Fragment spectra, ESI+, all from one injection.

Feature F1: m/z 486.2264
above 50% of base peak: 76.0222 [C2H6NS+]	179.0483 | 15-50%: 67.0550 [C5H7+]	81.0704 [C6H9+]	84.0449 [C4H6NO+]	95.0859 [C7H11+]	109.1014 [C8H13+]	116.0166 [C4H6NOS+]	151.1480 [C11H19+]	162.0217 [C5H8NO3S+]	179.1428 [C12H19O+]	233.0589	308.0912 [C10H18N3O6S+]	411.1941 [C20H31N2O5S+ (loss of C2H5NO2)] | below 15%: 55.0550 [C4H7+]	58.9958 [C2H3S+]	69.0705 [C5H9+]	70.0658 [C4H8N+]	79.0548 [C6H7+]	86.9903 [C3H3OS+]	91.0546 [C7H7+]	93.0703 [C7H9+]	95.0495 [C6H7O+]	105.0702 [C8H9+]	107.0856 [C8H11+]	109.0650 [C7H9O+]	119.0856 [C9H11+]	121.1013 [C9H13+]	130.0500 [C5H8NO3+]	133.1013 [C10H13+]	137.0959 [C9H13O+]	142.0317 [C6H8NOS+]	144.0113 [C5H6NO2S+]	161.1325 [C12H17+]	339.1735 [C17H27N2O3S+]	388.1954
Annotation: Ion C22H36N3O7S+, likely [M+H]+ of C22H35N3O7S; structure open. Class: Carboxylic acids and derivatives. Energy setting: 27.5.
Candidates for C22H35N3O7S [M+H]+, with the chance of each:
  CCCCCCCC=CC=CC(=O)NC(CCC(=O)NC(CS)C(=O)NCC(=O)O)C(=O)O (in silico), p=0.11
  CCCCCC=CC=CC(CC=O)SCC(NC(=O)CCC(N)C(=O)O)C(=O)NCC(=O)O (in silico), p=0.03
  none of these, p=0.86

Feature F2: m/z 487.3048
above 50% of base peak: 67.0549 [C5H7+]	79.0548 [C6H7+]	81.0704 [C6H9+]	91.0546 [C7H7+]	93.0703 [C7H9+]	105.0701 [C8H9+] | 15-50%: 55.0550 [C4H7+]	69.0705 [C5H9+]	83.0496 [C5H7O+]	95.0495 [C6H7O+]	95.0859 [C7H11+]	107.0858 [C8H11+]	119.0856 [C9H11+]	129.0697 [C10H9+]	147.1165 [C11H15+]	161.1323 [C12H17+]	171.1166 [C13H15+]	189.1271 [C13H17O+]	207.1376 [C13H19O2+]	487.3039 [C29H43O6+ (precursor)] | below 15%: 53.0394 [C4H5+]	65.0392 [C5H5+]	81.0340 [C5H5O+]	83.0862 [C6H11+]	97.0651 [C6H9O+]	107.0493 [C7H7O+]	109.0650 [C7H9O+]	109.1015 [C8H13+]	117.0700 [C9H9+]	121.1010 [C9H13+]	123.0804 [C8H11O+]	133.1011 [C10H13+]	143.0853 [C11H11+]	145.1010 [C11H13+]	179.1425 [C12H19O+]	225.1479 [C13H21O3+]
Annotation: Composition C29H43O6+; not identified further. Energy setting: 27.5.

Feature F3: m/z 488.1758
above 50% of base peak: 149.0231 [C8H5O3+] | below 15%: 85.0290	121.0285	205.0857	223.0962 [C12H15O4+]
Annotation: Ion C21H30NO12+, likely [M+NH4]+ of C21H26O12; structure open. Class: Carboxylic acids and derivatives. Energy setting: 27.5.
Candidates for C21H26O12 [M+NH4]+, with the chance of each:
  CCCCOC(=O)c1ccccc1C(=O)OC1OC(COC(=O)CC(=O)O)C(O)C(O)C1O (in silico), p=0.17
  none of these, p=0.83

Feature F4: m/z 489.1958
above 50% of base peak: 97.0287 [C5H5O2+] | 15-50%: 127.0389 [C6H7O3+]	137.0959 [C9H13O+]	165.0909 [C10H13O2+] | below 15%: 53.0392 [C4H5+]	55.0550	67.0549 [C5H7+]	69.0341 [C4H5O+]	69.9289	70.0657	71.0497	81.0341 [C5H5O+]	81.0703 [C6H9+]	85.0289 [C4H5O2+]	93.0702	95.0495	95.0859	99.0443 [C5H7O2+]	107.0858 [C8H11+]	109.0287 [C6H5O2+]	109.1013 [C8H13+]	119.0852 [C9H11+]	121.1013	135.0800 [C9H11O+]	135.1165	145.0493 [C6H9O4+]	149.1321 [C11H17+]	155.1062	159.1167	177.1272 [C12H17O+]	195.1378 [C12H19O2+]	223.1324 [C13H19O3+]	241.1431 [C13H21O4+]	309.1312	327.1433	489.1916 [C22H33O12+ (precursor)]
Annotation: Tentative composition C22H33O12+. Energy setting: 27.5.

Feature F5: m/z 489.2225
above 50% of base peak: 84.0812 [C5H10N+]	489.2227 [C25H33N2O8+ (precursor)] | 15-50%: 443.2170 [C24H31N2O6+ (loss of CH2O2)] | below 15%: 56.0503 [C3H6N+]	67.0548	70.0657	80.0500	82.0657 [C5H8N+]	85.0288	97.0287 [C5H5O2+]	105.0700	108.0447	109.0284	110.0603	127.0389	128.0705	134.0962	137.0961 [C9H13O+]	157.0884	158.0962 [C11H12N+]	159.0921	162.0914	165.0910	167.0853	174.0916	174.1152	185.0951	314.1388	316.1548	362.1599	396.1801 [C23H26NO5+ (loss of C2H7NO3)]	397.2133 [C23H29N2O4+ (loss of C2H4O4)]	398.1968	408.1816	415.2217	425.2065 [C24H29N2O5+ (loss of CH2O2 + H2O)]
Annotation: Tentative composition C25H33N2O8+. Energy setting: 27.5.

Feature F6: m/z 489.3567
above 50% of base peak: 67.0549 [C5H7+]	489.3573 [C30H49O5+ (precursor)] | 15-50%: 55.0550 [C4H7+]	79.0548 [C6H7+]	81.0704 [C6H9+]	91.0546 [C7H7+]	93.0703 [C7H9+]	95.0859 [C7H11+]	105.0701 [C8H9+]	107.0857 [C8H11+]	109.1014 [C8H13+]	119.0856 [C9H11+]	121.1013 [C9H13+]	131.0855 [C10H11+]	133.1010 [C10H13+]	145.1011 [C11H13+] | below 15%: 69.0705 [C5H9+]	83.0862 [C6H11+]	97.1015 [C7H13+]	117.0700 [C9H9+]	129.0696 [C10H9+]	135.1165 [C10H15+]	143.0853 [C11H11+]	147.1165 [C11H15+]	157.1006 [C12H13+]	159.1170 [C12H15+]	161.1320 [C12H17+]	171.1167 [C13H15+]	173.1172 [C9H17O3+]	173.1325 [C13H17+]	185.1319 [C14H17+]	187.1477 [C14H19+]	379.2988 [C27H39O+]	397.3100 [C27H41O2+ (loss of C3H8O3)]	415.3205 [C27H43O3+ (loss of C3H6O2)]	471.3465 [C30H47O4+ (loss of H2O)]
Annotation: Composition C30H49O5+; not identified further. Energy setting: 27.5.

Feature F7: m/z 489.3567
above 50% of base peak: 67.0549 [C5H7+]	489.3573 [C30H49O5+ (precursor)] | 15-50%: 55.0550 [C4H7+]	79.0548 [C6H7+]	81.0705 [C6H9+]	91.0547 [C7H7+]	93.0703 [C7H9+]	95.0859 [C7H11+]	105.0702 [C8H9+]	107.0858 [C8H11+]	109.1015 [C8H13+]	119.0856 [C9H11+]	133.1012 [C10H13+]	397.3113 [C27H41O2+ (loss of C3H8O3)] | below 15%: 57.0341 [C3H5O+]	69.0705 [C5H9+]	83.0861 [C6H11+]	117.0699 [C9H9+]	121.1012 [C9H13+]	129.0700 [C10H9+]	131.0853 [C10H11+]	135.1171 [C10H15+]	143.0855 [C11H11+]	145.1009 [C11H13+]	147.1165 [C11H15+]	157.1013 [C12H13+]	159.1168 [C12H15+]	161.1326 [C12H17+]	173.1172 [C9H17O3+]	173.1324 [C13H17+]	185.1324 [C14H17+]	187.1482 [C14H19+]	199.1483 [C15H19+]	379.2994 [C27H39O+]	415.3216 [C27H43O3+ (loss of C3H6O2)]	471.3455 [C30H47O4+ (loss of H2O)]
Annotation: Composition C30H49O5+; not identified further. Energy setting: 27.5.

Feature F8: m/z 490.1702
above 50% of base peak: 398.1591 [C22H24NO6+ (loss of C2H4O4)]	444.1646 [C23H26NO8+ (loss of CH2O2)]	490.1697 [C24H28NO10+ (precursor)] | 15-50%: 192.0652 [C10H10NO3+]	271.0594 [C15H11O5+]	299.0543 [C16H11O6+]	352.1536 [C21H22NO4+]	370.1644 [C21H24NO5+]	380.1484 [C22H22NO5+]	416.1695 [C22H26NO7+ (loss of C2H2O3)]	426.1544 [C23H24NO7+ (loss of CH2O2 + H2O)]	472.1596 [C24H26NO9+ (loss of H2O)] | below 15%: 69.0341 [C4H5O+]	84.0449 [C4H6NO+]	85.0290 [C4H5O2+]	97.0288 [C5H5O2+]	108.0445 [C6H6NO+]	109.0286 [C6H5O2+]	137.0229 [C7H5O3+]	143.0857 [C11H11+]	146.0596 [C9H8NO+]	148.0754 [C9H10NO+]	164.0704 [C9H10NO2+]	167.0854 [C13H11+]	185.0957 [C13H13O+]	231.1018 [C14H15O3+]	249.1128 [C14H17O4+]	296.1281 [C18H18NO3+]	310.2380	314.1382 [C18H20NO4+]	315.1220 [C18H19O5+]	324.1586 [C20H22NO3+]	328.2465	332.1489 [C18H22NO5+]	360.1437 [C19H22NO6+]	462.1743 [C23H28NO9+ (loss of CO)]
Annotation: Composition C24H28NO10+; not identified further. Energy setting: 27.5.

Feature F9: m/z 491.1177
above 50% of base peak: 271.0598 [C15H11O5+]	299.0546 [C16H11O6+] | 15-50%: 137.0233 [C7H5O3+]	161.0596 [C10H9O2+]	473.1074 [C23H21O11+ (loss of H2O)] | below 15%: 55.0187	68.9979 [C3HO2+]	70.0498	85.0290	99.0444	141.0698 [C11H9+]	147.0438	155.0492	157.0646	163.0392	169.0647 [C12H9O+]	173.0599 [C11H9O2+]	175.0388 [C10H7O3+]	187.0753	197.0596 [C13H9O2+]	201.0545 [C12H9O3+]	203.0336 [C11H7O4+]	215.0702 [C13H11O3+]	225.0544 [C14H9O3+]	229.0493 [C13H9O4+]	243.0651 [C14H11O4+]	253.0490	257.0441	272.0631	273.0758	300.0585	317.0648	399.1624	445.1687	491.1152 [C23H23O12+ (precursor)]
Annotation: Composition C23H23O12+; not identified further. Energy setting: 27.5.

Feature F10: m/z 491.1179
above 50% of base peak: 271.0597 [C15H11O5+]	299.0545 [C16H11O6+] | 15-50%: 137.0232 [C7H5O3+]	161.0595 [C10H9O2+]	175.0387 [C10H7O3+]	243.0649 [C14H11O4+]	473.1070 [C23H21O11+ (loss of H2O)] | below 15%: 55.0187	68.9978 [C3HO2+]	85.0288	97.0287	99.0445	141.0695 [C11H9+]	147.0439	155.0488	163.0385	169.0645 [C12H9O+]	173.0596 [C11H9O2+]	183.0441	185.0597	187.0752 [C12H11O2+]	189.0545	197.0594 [C13H9O2+]	201.0544 [C12H9O3+]	203.0337 [C11H7O4+]	215.0699 [C13H11O3+]	225.0543 [C14H9O3+]	229.0492 [C13H9O4+]	253.0495 [C15H9O4+]	257.0440 [C14H9O5+]	273.0753	300.0574	317.0648	399.1635	445.1695	491.1119
Annotation: Composition C23H23O12+; not identified further. Energy setting: 27.5.

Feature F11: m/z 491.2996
above 50% of base peak: 67.0550 [C5H7+]	79.0548 [C6H7+]	81.0340 [C5H5O+]	81.0705 [C6H9+]	91.0547 [C7H7+]	93.0703 [C7H9+]	105.0702 [C8H9+]	351.2527 [C21H35O4+]	473.2869 | 15-50%: 55.0550 [C4H7+]	57.0341 [C3H5O+]	69.0706 [C5H9+]	69.9939	83.0859 [C6H11+]	95.0496 [C6H7O+]	95.0859 [C7H11+]	97.1016 [C7H13+]	107.0496 [C7H7O+]	107.0859 [C8H11+]	109.1013 [C8H13+]	117.0701 [C9H9+]	119.0856 [C9H11+]	121.1012 [C9H13+]	129.0701 [C10H9+]	131.0851 [C10H11+]	133.1010 [C10H13+]	145.1011 [C11H13+]	147.1166 [C11H15+]	165.0910 [C10H13O2+]	171.1160 [C13H15+]	193.1223 [C12H17O2+]	207.1383 [C13H19O2+]	211.1315	267.1588 [C15H23O4+]	281.1745 [C16H25O4+]	491.2999 [C28H43O7+ (precursor)]
Annotation: Composition C28H43O7+; not identified further. Energy setting: 27.5.

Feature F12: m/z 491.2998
above 50% of base peak: 67.0549 [C5H7+]	79.0548 [C6H7+]	81.0704 [C6H9+]	91.0547 [C7H7+]	93.0703 [C7H9+]	105.0701 [C8H9+]	473.2888 [C28H41O6+ (loss of H2O)] | 15-50%: 55.0550 [C4H7+]	69.0704 [C5H9+]	81.0341 [C5H5O+]	83.0498 [C5H7O+]	83.0860 [C6H11+]	95.0495 [C6H7O+]	95.0860 [C7H11+]	97.1013 [C7H13+]	107.0492 [C7H7O+]	107.0857 [C8H11+]	109.1016 [C8H13+]	117.0696 [C9H9+]	119.0859 [C9H11+]	121.1012 [C9H13+]	123.1167 [C9H15+]	129.0698 [C10H9+]	133.1012 [C10H13+]	143.0855 [C11H11+]	145.1011 [C11H13+]	147.1165 [C11H15+]	171.1170 [C13H15+]	249.1472	267.1587 [C15H23O4+]	281.1740 [C16H25O4+]	399.2508	491.2960 [C28H43O7+ (precursor)] | below 15%: 57.0343 [C3H5O+]	109.0648 [C7H9O+]	125.0959 [C8H13O+]
Annotation: The ion is best explained as C28H43O7+. Energy setting: 27.5.

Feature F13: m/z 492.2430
above 50% of base peak: 85.0290 [C4H5O2+]	97.0652 [C6H9O+]	209.1536 [C13H21O2+] | 15-50%: 69.0343 [C4H5O+]	81.0340 [C5H5O+]	81.0703 [C6H9+]	87.0081 [C3H3O3+]	97.0288 [C5H5O2+]	105.0186 [C3H5O4+]	107.0857 [C8H11+]	109.0286 [C6H5O2+]	109.1014 [C8H13+]	121.1014 [C9H13+]	124.0395	127.0390 [C6H7O3+]	133.1012 [C10H13+]	149.1323 [C11H17+]	173.1328 [C13H17+]	177.0547 [C10H9O3+]	191.1427 [C13H19O+]	227.1640 [C13H23O3+] | below 15%: 55.0550 [C4H7+]	67.0549 [C5H7+]	69.0706 [C5H9+]	79.0548 [C6H7+]	93.0701 [C7H9+]	95.0860 [C7H11+]	105.0701 [C8H9+]	109.0649 [C7H9O+]	145.0284 [C9H5O2+]	145.0497 [C6H9O4+]	151.1118 [C10H15O+]	169.1225 [C10H17O2+]	213.0393 [C9H9O6+]	231.0495 [C9H11O7+]	312.2157 [C17H30NO4+]
Annotation: Ion C22H38NO11+, likely [M+NH4]+ of C22H34O11; structure open. Energy setting: 27.5.

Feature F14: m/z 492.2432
above 50% of base peak: 209.1534 [C13H21O2+] | 15-50%: 95.0495 [C6H7O+]	99.0444 [C5H7O2+]	153.0908 [C9H13O2+] | below 15%: 55.0186	55.0550 [C4H7+]	67.0548	69.0342 [C4H5O+]	71.0497	81.0342 [C5H5O+]	81.0703	83.0496 [C5H7O+]	83.0861 [C6H11+]	85.0289 [C4H5O2+]	87.0079 [C3H3O3+]	93.0702	95.0860	97.0287 [C5H5O2+]	105.0185 [C3H5O4+]	107.0857 [C8H11+]	109.0287 [C6H5O2+]	109.1013 [C8H13+]	123.1167	125.0959	127.0390 [C6H7O3+]	133.1010 [C10H13+]	145.0494	147.1167	151.1117 [C10H15O+]	159.0289	167.1428 [C11H19O+]	173.1328	175.1481 [C13H19+]	191.1430 [C13H19O+]	193.1584	227.1639
Annotation: Ion C22H38NO11+, likely [M+NH4]+ of C22H34O11; structure open. Energy setting: 27.5.

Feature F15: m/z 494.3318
above 50% of base peak: 332.2791 [C18H38NO4+]	494.3321 [C24H48NO9+ (precursor)] | 15-50%: 60.0452 [C2H6NO+]	85.0290 [C4H5O2+]	296.2582 [C18H34NO2+]	314.2685 [C18H36NO3+] | below 15%: 55.0551 [C4H7+]	57.0343	61.0292	67.0549	69.0342 [C4H5O+]	69.0705 [C5H9+]	72.0451	80.0501 [C5H6N+]	81.0340	81.0705	83.0857	93.0703	94.0656 [C6H8N+]	95.0861 [C7H11+]	97.0288 [C5H5O2+]	109.0288	109.1010	127.0390 [C6H7O3+]	210.2217 [C14H28N+]	248.2373	260.2365	278.2476	333.2831	374.2897
Annotation: Ion C24H48NO9+, likely [M+H]+ of C24H47NO9; structure open. Class: Fatty Acyls. Energy setting: 27.5.

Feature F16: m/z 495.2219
above 50% of base peak: 69.0342 [C4H5O+]	81.0341 [C5H5O+]	85.0289 [C4H5O2+]	109.0286 [C6H5O2+]	127.0390 [C6H7O3+]	247.1688 [C16H23O2+] | 15-50%: 53.0393 [C4H5+]	55.0186 [C3H3O+]	67.0550 [C5H7+]	79.0547 [C6H7+]	81.0705 [C6H9+]	87.0082 [C3H3O3+]	91.0547 [C7H7+]	93.0702 [C7H9+]	95.0496 [C6H7O+]	95.0860 [C7H11+]	97.0289 [C5H5O2+]	99.0444 [C5H7O2+]	105.0185 [C3H5O4+]	105.0701 [C8H9+]	107.0495 [C7H7O+]	107.0857 [C8H11+]	109.1014 [C8H13+]	119.0857 [C9H11+]	121.1014 [C9H13+]	131.0855 [C10H11+]	133.1012 [C10H13+]	145.0493 [C6H9O4+]	145.1010 [C11H13+]	147.1167 [C11H15+]	157.1008 [C12H13+]	159.0286 [C6H7O5+]	159.1165 [C12H15+]	217.0860 [C13H13O3+]	245.1525 [C16H21O2+] | below 15%: 171.1171 [C13H15+]
Annotation: Composition C25H35O10+; not identified further. Energy setting: 27.5.

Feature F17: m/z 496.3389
above 50% of base peak: 184.0731 [C5H15NO4P+] | 15-50%: 86.0969 [C5H12N+]	124.9998 [C2H6O4P+] | below 15%: 60.0815 [C3H10N+]	71.0736	98.9844	104.1072
Annotation: lysophosphatidylcholine; LPC 16:0; C24H50NO7P; [M+H]+. Energy setting: 27.5.

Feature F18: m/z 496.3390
above 50% of base peak: 104.1072 [C5H14NO+]	184.0731 [C5H15NO4P+] | 15-50%: 60.0815 [C3H10N+]	86.0969 [C5H12N+]	124.9998 [C2H6O4P+]	496.3391 [C24H51NO7P+ (precursor)] | below 15%: 57.0707	71.0736	71.0863	98.9845 [H4O4P+]	313.2735	478.3289 [C24H49NO6P+ (loss of H2O)]
Annotation: [M+H]+ of LPC 16:0, C24H50NO7P (rule-based lipid annotation). Branching and the place of the chain on the backbone are not determined. Energy setting: 27.5.

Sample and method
Organism listed for the study: Dioscorea bulbifera
MS platform: Q Exactive
Dataset: Reference metabolome of Dioscorea bulbifera, several tissues, redundant spectra removed
